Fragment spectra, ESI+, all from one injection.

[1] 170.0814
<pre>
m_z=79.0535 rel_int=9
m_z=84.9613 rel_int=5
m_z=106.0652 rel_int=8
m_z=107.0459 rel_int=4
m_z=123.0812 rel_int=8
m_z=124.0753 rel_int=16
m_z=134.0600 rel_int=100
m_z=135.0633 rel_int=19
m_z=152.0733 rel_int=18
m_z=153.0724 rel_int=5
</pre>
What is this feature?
Putatively pyridoxine (C8H11NO3, [M+H]+): Cc1ncc(CO)c(CO)c1O. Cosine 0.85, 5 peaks. RT = 21 s

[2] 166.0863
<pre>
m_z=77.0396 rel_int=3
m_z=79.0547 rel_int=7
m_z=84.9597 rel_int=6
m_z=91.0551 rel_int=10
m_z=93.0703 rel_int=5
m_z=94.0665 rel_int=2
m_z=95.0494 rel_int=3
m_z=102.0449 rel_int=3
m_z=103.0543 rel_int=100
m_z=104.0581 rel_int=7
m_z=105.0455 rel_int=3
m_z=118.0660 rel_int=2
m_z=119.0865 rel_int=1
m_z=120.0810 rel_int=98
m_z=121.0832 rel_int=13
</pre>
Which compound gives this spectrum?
Neutral formula C9H11NO2 ([M+H]+); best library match Phenylalanine, SMILES NC(Cc1ccccc1)C(=O)O. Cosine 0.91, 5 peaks. RT = 30 s

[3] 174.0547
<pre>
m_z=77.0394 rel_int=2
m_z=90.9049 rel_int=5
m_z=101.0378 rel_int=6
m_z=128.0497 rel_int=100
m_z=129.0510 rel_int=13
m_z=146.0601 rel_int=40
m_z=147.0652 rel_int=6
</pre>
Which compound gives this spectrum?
Ion formula C10H8NO2+; adduct and structure open. Confidence 1.00. RT = 81 s.
Candidates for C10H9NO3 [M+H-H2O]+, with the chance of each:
(2-oxo-2,3-dihydro-1H-indol-3-yl)acetic acid, O=C(O)CC1C(O)=Nc2ccccc21 0.30
none of these 0.70

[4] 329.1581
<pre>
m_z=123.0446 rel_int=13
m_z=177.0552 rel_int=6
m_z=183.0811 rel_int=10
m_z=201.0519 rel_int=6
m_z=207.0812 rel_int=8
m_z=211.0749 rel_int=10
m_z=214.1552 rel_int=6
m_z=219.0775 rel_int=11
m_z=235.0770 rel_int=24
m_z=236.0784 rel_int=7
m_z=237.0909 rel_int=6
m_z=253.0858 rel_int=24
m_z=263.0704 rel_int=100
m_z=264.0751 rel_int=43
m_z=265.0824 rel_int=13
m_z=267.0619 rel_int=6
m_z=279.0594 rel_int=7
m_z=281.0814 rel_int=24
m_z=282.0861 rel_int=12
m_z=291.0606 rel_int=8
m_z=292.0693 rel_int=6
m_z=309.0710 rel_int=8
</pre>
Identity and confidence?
Unknown. RT = 175 s

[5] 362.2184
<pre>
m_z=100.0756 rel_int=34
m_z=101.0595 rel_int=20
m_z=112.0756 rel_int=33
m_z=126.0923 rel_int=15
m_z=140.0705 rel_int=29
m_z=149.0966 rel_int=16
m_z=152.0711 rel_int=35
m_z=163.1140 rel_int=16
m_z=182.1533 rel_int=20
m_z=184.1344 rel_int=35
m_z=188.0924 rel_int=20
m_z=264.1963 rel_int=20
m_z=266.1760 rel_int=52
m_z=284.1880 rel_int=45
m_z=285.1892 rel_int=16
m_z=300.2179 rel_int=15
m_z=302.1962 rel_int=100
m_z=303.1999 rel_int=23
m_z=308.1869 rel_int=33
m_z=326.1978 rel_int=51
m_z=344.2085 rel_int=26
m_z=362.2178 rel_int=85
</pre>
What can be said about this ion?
Ion C17H32NO7+, likely [M+H]+ of C17H31NO7; structure open. Confidence 0.97. RT = 180 s

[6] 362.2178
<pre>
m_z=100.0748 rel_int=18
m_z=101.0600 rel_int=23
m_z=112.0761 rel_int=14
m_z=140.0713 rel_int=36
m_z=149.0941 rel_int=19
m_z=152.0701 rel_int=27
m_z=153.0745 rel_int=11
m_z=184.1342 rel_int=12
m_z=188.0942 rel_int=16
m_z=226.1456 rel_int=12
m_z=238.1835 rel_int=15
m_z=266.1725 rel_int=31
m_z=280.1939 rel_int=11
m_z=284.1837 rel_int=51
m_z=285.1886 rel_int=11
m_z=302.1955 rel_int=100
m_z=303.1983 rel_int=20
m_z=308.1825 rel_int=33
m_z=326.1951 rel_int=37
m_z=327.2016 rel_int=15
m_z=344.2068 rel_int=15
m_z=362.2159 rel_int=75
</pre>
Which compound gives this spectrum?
Ion C17H32NO7+, likely [M+H]+ of C17H31NO7; structure open. Confidence 0.97. RT = 183 s

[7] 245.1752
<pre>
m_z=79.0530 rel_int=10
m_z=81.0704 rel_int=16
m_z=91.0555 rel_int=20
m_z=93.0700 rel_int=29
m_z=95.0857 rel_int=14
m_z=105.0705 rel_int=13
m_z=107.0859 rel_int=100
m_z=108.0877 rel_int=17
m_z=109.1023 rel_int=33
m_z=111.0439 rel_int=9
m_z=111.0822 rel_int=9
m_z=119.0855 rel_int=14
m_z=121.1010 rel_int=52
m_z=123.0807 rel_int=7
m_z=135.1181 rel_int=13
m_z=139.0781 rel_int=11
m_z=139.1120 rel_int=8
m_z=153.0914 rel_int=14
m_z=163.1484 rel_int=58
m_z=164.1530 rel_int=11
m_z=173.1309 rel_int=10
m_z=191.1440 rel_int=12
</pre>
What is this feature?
Ion C13H25O4+, likely [M+H]+ of C13H24O4; structure open. Confidence 0.93. RT = 204 s

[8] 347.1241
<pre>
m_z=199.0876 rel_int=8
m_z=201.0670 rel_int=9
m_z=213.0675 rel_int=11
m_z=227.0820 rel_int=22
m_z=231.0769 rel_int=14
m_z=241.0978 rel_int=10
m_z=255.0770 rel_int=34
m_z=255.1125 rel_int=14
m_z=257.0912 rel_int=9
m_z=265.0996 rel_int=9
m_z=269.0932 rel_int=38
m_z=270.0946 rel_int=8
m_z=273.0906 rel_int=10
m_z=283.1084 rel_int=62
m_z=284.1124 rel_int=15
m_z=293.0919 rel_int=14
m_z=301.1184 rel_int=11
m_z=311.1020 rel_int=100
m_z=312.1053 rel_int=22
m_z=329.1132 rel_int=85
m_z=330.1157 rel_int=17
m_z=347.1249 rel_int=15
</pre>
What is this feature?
Ion C17H19N2O6+, likely [M+H]+ of C17H18N2O6; structure open. Confidence 0.94. RT = 207 s

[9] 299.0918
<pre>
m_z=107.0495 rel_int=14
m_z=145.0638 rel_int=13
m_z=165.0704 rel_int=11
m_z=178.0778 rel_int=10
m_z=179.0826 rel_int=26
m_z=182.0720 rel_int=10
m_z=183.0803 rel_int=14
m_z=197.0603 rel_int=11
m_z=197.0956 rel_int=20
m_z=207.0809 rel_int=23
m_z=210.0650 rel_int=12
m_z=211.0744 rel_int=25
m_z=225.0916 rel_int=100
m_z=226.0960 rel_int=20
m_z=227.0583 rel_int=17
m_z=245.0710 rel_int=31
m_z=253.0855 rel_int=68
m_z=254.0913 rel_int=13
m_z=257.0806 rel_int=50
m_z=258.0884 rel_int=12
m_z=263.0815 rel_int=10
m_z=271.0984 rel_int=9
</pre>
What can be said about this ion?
Ion formula C17H15O5+; adduct and structure open. Confidence 1.00. RT = 212 s.
Candidates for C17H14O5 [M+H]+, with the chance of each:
O=C1C=C(c2ccc(O)cc2O)C(Cc2ccc(O)cc2)O1 0.05
Eutypoid C, O=C1OCC(Cc2ccc(O)c(O)c2)=C1c1ccc(O)cc1 0.03
Ornatipolide, O=C1Cc2ccc(cc2)Oc2cc(ccc2O)CCOC1=O 0.03
none of these 0.89

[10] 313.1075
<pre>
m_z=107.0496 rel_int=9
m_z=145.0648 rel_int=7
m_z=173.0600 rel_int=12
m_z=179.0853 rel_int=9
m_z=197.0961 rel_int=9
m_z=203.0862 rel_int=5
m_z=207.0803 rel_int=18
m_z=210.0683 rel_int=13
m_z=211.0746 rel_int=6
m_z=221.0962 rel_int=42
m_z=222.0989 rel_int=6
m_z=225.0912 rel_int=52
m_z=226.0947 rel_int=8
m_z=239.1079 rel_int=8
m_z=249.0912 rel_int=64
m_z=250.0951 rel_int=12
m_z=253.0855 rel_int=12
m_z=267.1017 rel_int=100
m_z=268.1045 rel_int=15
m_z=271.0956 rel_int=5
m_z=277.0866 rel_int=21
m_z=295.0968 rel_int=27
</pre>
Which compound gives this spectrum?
Ion formula C18H17O5+; adduct and structure open. Confidence 1.00. RT = 220 s

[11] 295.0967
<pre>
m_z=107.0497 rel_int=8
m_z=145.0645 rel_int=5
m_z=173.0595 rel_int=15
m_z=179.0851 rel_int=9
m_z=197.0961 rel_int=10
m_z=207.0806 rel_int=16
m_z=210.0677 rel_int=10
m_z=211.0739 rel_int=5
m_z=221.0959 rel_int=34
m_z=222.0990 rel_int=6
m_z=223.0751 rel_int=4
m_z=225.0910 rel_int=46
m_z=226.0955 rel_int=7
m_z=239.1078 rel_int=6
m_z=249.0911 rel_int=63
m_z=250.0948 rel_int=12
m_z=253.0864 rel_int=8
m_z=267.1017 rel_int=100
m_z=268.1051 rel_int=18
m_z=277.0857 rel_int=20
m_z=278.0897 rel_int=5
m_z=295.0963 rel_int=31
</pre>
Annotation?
Ion formula C18H15O4+; adduct and structure open. Confidence 1.00. RT = 220 s

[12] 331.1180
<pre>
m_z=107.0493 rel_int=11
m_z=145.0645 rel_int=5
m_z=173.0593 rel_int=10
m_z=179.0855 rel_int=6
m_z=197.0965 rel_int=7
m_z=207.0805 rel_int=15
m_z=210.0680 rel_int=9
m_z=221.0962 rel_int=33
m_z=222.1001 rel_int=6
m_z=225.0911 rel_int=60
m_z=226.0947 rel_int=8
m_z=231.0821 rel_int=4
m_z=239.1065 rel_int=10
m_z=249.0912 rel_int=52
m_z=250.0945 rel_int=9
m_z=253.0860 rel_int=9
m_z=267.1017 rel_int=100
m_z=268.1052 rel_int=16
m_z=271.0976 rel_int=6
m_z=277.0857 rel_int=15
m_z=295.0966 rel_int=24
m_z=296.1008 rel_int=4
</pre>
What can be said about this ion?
Ion C18H19O6+, likely [M+H]+ of C18H18O6; structure open. Confidence 1.00. RT = 222 s

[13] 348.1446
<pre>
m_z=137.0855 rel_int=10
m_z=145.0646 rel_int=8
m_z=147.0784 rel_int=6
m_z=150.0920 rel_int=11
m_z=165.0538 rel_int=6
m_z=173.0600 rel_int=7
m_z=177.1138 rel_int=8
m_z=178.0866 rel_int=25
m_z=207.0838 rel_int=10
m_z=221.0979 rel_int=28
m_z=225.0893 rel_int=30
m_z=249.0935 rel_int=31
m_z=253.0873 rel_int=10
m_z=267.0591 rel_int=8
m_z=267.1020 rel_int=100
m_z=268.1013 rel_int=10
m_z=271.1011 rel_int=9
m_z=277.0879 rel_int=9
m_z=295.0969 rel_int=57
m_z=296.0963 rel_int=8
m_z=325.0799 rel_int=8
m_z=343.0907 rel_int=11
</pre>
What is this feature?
Ion formula C18H22NO6+; adduct and structure open. Confidence 1.00. RT = 225 s

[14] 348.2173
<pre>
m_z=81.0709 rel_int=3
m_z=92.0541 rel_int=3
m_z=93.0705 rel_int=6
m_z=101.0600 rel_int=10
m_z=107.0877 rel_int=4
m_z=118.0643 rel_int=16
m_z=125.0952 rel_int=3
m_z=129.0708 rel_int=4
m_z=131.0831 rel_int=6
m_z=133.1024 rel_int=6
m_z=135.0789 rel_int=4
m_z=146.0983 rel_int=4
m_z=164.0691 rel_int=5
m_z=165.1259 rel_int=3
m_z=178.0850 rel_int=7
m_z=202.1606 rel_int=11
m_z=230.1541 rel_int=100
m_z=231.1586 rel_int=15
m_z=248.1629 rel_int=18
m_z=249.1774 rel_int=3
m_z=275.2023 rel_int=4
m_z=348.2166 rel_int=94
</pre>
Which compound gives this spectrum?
Ion formula C20H30NO4+; adduct and structure open. Confidence 0.99. RT = 230 s

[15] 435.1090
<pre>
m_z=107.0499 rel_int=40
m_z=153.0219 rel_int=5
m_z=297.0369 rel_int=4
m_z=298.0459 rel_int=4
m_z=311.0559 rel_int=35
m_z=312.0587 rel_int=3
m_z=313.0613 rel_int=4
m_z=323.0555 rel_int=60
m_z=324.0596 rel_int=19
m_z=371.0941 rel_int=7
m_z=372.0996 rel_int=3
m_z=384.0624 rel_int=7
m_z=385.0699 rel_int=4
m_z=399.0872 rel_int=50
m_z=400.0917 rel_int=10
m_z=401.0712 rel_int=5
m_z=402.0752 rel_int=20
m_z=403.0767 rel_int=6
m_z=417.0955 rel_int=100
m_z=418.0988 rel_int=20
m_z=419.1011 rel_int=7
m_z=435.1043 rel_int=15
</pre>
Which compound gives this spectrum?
Ion C24H19O8+, likely [M+H]+ of C24H18O8; structure open. Confidence 0.93. RT = 243 s

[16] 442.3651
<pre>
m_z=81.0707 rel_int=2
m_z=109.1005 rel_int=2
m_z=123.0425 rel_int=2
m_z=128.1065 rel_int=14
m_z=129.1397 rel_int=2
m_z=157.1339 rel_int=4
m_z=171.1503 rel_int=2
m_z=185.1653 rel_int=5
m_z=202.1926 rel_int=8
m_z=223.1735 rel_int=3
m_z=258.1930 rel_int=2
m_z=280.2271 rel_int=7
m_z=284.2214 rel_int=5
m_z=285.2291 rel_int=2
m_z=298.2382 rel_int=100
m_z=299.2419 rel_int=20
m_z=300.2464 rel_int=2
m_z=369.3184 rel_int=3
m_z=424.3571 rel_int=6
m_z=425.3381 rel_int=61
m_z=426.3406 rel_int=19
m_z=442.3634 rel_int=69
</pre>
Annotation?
Ion C24H48N3O4+, likely [M+H]+ of C24H47N3O4; structure open. Class: Fatty Acyls. Confidence 0.86. RT = 266 s

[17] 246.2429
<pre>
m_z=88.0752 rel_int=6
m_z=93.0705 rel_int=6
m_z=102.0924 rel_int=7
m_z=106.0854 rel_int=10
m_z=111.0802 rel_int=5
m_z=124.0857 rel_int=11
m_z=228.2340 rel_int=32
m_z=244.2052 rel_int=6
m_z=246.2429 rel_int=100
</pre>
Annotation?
Ion formula C14H32NO2+; adduct and structure open. Confidence 1.00. RT = 274 s

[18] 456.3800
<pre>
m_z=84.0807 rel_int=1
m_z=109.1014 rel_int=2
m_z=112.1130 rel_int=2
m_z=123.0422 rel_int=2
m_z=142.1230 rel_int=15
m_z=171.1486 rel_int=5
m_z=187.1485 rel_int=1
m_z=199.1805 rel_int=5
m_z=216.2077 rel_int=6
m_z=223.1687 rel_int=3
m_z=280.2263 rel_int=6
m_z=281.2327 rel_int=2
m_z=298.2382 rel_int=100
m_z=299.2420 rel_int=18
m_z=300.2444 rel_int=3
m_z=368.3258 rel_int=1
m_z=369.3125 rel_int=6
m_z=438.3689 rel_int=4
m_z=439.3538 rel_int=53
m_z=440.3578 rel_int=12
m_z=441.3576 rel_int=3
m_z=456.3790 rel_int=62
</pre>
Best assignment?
Ion C25H50N3O4+, likely [M+H]+ of C25H49N3O4; structure open. Confidence 0.86. RT = 276 s

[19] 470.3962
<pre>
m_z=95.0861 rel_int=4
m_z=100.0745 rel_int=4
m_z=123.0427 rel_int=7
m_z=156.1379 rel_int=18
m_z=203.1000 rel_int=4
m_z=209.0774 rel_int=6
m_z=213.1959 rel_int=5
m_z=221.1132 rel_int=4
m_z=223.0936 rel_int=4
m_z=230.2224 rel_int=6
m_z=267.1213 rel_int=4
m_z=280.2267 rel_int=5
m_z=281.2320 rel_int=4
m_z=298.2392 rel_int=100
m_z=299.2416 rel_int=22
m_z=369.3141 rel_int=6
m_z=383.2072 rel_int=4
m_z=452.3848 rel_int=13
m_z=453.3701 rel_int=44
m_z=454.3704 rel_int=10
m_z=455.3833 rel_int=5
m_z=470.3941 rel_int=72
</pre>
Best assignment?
Ion formula probably C26H52N3O4+. Confidence 0.60. RT = 289 s

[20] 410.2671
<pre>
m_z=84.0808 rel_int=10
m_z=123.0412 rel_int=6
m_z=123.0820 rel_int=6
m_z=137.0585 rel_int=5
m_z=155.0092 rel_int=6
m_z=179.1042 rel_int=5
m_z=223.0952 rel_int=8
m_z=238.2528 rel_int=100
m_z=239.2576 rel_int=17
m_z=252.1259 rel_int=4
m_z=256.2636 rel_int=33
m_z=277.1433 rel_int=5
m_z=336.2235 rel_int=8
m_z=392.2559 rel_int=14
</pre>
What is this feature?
[M+H]+ of LPE O-14:1, C19H40NO6P. Confidence 0.91. RT = 356 s

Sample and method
Organism: Ceratotherium simum simum
Instrument: maXis
Preparation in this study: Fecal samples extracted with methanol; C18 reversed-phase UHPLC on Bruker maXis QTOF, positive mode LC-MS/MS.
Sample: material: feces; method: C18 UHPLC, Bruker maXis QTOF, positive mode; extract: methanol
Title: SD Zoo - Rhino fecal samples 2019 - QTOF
Keywords: rhino, transition, fecal metabolome
